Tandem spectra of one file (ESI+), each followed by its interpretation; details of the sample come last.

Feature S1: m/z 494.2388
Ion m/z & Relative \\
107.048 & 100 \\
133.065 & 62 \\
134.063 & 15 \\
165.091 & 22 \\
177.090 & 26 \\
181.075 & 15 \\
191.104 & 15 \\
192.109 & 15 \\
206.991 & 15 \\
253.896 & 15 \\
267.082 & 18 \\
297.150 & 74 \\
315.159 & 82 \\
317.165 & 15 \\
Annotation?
Ion formula C25H36NO9+; adduct and structure open. (p = 0.98). RT 199 s.
Peaks: 107.048 C7H7O+; 133.065 C9H9O+; 165.091 C10H13O2+; 177.090 C11H13O2+; 267.082 C20H11O+; 315.159 C19H23O4+ (loss of C6H13NO5)

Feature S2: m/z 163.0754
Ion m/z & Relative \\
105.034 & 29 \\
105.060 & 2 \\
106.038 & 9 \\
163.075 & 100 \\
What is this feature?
Ion formula C10H11O2+; adduct and structure open. (p = 1.00). RT 377 s.
Peaks: 105.034 C7H5O+ (loss of C3H6O); 163.075 C10H11O2+ (precursor)
Structure candidates for C10H10O2 [M+H]+, most likely first: Benzoylacetone, CC(=O)CC(=O)c1ccccc1, p=41%; Allyl benzoate, C=CCOC(=O)c1ccccc1, p=18%; other, p=41%

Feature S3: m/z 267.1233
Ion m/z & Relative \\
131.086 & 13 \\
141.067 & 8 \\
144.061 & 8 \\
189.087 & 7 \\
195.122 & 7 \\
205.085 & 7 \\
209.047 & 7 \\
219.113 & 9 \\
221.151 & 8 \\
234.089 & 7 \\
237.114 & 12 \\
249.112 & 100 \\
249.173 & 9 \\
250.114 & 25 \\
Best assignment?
Ion formula C14H19O5+; adduct and structure open. (p = 0.96). RT 167 s.
Peaks: 131.086 C10H11+ (loss of C4H8O5); 205.085 C12H13O3+ (loss of C2H6O2); 237.114 C13H17O4+ (loss of CH2O); 249.112 C14H17O4+ (loss of H2O)

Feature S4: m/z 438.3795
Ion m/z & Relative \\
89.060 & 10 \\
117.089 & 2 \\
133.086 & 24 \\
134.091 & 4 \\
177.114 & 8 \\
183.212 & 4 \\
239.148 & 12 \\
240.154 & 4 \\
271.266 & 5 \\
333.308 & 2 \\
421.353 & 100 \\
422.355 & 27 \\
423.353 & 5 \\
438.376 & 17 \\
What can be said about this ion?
Ion C23H52NO6+, likely [M+NH4]+ of C23H48O6; structure open. Class: Organooxygen compounds. (p = 0.95). RT 435 s.
Peaks: 183.212 C13H27+; 239.148 C10H23O6+ (loss of C13H29N); 421.353 C23H49O6+ (loss of NH3); 438.376 C23H52NO6+ (precursor)
Structure candidates for C23H48O6 [M+NH4]+, most likely first: 2-[2-[2-[2-(2-tridecoxyethoxy)ethoxy]ethoxy]ethoxy]ethanol, CCCCCCCCCCCCCOCCOCCOCCOCCOCCO, p=37%; CCCCCCCCCCC(C)COCCOCCOCCOCCOCCO (in silico), p=3%; other, p=60%

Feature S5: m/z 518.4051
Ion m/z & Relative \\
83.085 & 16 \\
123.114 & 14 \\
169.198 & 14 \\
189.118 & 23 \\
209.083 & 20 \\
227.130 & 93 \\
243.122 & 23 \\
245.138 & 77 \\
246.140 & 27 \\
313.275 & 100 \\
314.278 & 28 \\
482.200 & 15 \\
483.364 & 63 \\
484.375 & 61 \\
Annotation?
Ion formula C28H56NO7+; adduct and structure open. Class: Glycerolipids. (p = 0.90). RT 482 s.
Peaks: 83.085 C6H11+; 243.122 C12H19O5+; 245.138 C12H21O5+; 313.275 C19H37O3+; 483.364 C28H51O6+ (loss of H2O + NH3)

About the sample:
Organism: Homo sapiens
Instrument: maXis
Study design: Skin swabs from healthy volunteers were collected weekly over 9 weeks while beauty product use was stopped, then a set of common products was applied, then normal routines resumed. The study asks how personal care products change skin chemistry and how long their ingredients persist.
Material: skin swab, Foot
Time: week 1.5
Treatment: no beauty products
Clinical group: healthy
Method: C18 positive ESI, maXis Q-TOF
Study: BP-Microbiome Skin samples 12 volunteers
